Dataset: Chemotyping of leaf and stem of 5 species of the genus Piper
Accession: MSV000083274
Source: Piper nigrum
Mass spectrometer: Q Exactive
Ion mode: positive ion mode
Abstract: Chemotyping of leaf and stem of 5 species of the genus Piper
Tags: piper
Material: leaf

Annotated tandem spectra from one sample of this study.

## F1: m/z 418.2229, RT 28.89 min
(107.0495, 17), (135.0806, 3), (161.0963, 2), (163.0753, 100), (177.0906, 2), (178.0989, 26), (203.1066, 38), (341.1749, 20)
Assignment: Best ion formula, uncertain: C23H32NO6+. Estimated probability 0.87.
Peaks:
- 107.0495 C7H7O+
- 163.0753 C10H11O2+
- 178.0989 C11H14O2+•
- 203.1066 C13H15O2+
- 341.1749 C21H25O4+

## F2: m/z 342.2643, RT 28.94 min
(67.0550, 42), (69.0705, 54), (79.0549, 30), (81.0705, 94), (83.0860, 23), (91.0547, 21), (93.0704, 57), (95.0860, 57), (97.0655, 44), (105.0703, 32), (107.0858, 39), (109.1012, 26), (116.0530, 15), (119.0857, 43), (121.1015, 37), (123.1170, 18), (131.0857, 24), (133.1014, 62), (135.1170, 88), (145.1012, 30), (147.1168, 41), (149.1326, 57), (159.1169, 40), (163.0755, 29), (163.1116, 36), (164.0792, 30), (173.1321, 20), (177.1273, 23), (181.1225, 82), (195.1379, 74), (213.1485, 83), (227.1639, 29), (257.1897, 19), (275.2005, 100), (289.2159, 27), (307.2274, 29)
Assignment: C19H36NO4+; most likely C19H32O4 as [M+NH4]+. No structure assigned. Estimated probability 0.98.
Peaks:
- 67.0550 C5H7+
- 69.0705 C5H9+
- 79.0549 C6H7+
- 81.0705 C6H9+
- 83.0860 C6H11+
- 91.0547 C7H7+
- 93.0704 C7H9+
- 95.0860 C7H11+
- 97.0655 C6H9O+
- 105.0703 C8H9+
- 107.0858 C8H11+
- 109.1012 C8H13+
- 119.0857 C9H11+
- 121.1015 C9H13+
- 123.1170 C9H15+
- 131.0857 C10H11+
- 133.1014 C10H13+
- 135.1170 C10H15+
- 145.1012 C11H13+
- 147.1168 C11H15+
- 149.1326 C11H17+
- 159.1169 C12H15+
- 163.0755 C10H11O2+
- 163.1116 C11H15O+
- 173.1321 C13H17+
- 177.1273 C12H17O+
- 181.1225 C11H17O2+
- 195.1379 C12H19O2+
- 213.1485 C12H21O3+
- 227.1639 C13H23O3+
- 257.1897 C18H25O+
- 275.2005 C18H27O2+
- 289.2159 C19H29O2+
- 307.2274 C19H31O3+

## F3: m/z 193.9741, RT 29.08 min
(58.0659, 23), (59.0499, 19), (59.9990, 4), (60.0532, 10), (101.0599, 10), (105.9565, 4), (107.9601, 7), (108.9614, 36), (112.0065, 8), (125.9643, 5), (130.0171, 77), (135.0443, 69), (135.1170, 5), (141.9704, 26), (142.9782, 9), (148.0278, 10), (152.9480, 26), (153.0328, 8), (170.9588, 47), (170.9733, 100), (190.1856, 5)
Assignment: No annotation.

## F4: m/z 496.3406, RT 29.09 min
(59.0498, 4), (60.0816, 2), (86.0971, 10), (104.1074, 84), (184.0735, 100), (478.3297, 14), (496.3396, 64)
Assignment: Level 3: LPC 16:0 | C24H50NO7P | [M+H]+. The spectrum gives chain length, not branching or attachment site.
Peaks:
- 86.0971 C5H12N+
- 104.1074 C5H14NO+
- 184.0735 C5H15NO4P+
- 478.3297 C24H49NO6P+
- 496.3396 C24H51NO7P+ precursor

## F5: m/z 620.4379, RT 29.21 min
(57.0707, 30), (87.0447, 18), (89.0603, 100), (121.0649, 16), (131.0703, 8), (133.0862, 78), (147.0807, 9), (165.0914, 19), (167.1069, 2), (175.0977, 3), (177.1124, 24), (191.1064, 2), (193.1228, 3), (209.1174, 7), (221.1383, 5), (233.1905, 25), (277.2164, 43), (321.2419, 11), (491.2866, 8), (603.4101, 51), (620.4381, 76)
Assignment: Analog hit: Nonoxynol-9 | CCCCCCCCCc1ccc(OCCOCCOCCOCCOCCOCCOCCOCCOCCO)cc1 | [M+NH4]+ | delta -14.0157 | -CH2. That gives C32H58O10 ([M+NH4]+). Most simply one CH2 fewer (demethylated form or lower homolog), position undetermined. The formula is firmer than the structure.
Peaks:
- 57.0707 C4H9+
- 87.0447 C4H7O2+
- 89.0603 C4H9O2+
- 121.0649 C8H9O+
- 131.0703 C6H11O3+
- 133.0862 C6H13O3+
- 147.0807 C10H11O+
- 165.0914 C10H13O2+
- 175.0977 C8H15O4+
- 177.1124 C8H17O4+
- 191.1064 C12H15O2+
- 193.1228 C12H17O2+
- 209.1174 C12H17O3+
- 221.1383 C10H21O5+
- 233.1905 C16H25O+
- 277.2164 C18H29O2+
- 491.2866 C24H43O10+
- 603.4101 C32H59O10+
- 620.4381 C32H62NO10+ precursor

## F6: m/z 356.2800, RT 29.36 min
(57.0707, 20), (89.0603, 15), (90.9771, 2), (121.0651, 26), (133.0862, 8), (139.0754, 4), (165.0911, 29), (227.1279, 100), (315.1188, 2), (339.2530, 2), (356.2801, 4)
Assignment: The ion is C20H38NO4+. Likely class: Benzene and substituted derivatives. Estimated probability 1.00.
Peaks:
- 57.0707 C4H9+
- 121.0651 C8H9O+
- 165.0911 C10H13O2+
- 227.1279 C12H19O4+
- 356.2801 C20H38NO4+ precursor

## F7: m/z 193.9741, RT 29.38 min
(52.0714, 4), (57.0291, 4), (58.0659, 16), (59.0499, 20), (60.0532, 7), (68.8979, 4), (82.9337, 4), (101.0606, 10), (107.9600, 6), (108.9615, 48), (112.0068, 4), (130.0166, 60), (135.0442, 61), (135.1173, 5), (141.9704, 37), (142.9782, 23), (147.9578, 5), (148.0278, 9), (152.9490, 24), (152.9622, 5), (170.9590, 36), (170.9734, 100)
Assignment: Not annotated.

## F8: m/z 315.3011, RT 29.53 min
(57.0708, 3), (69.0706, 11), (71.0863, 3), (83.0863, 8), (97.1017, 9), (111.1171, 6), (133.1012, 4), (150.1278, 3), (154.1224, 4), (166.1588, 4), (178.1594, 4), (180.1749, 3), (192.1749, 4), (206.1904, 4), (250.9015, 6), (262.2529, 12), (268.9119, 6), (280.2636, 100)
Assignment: C18H39N2O2+; most likely C18H35NO2 as [M+NH4]+. No structure assigned. Estimated probability 0.91.
Peaks:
- 69.0706 C5H9+
- 83.0863 C6H11+
- 97.1017 C7H13+
- 111.1171 C8H15+
- 262.2529 C18H32N+
- 280.2636 C18H34NO+
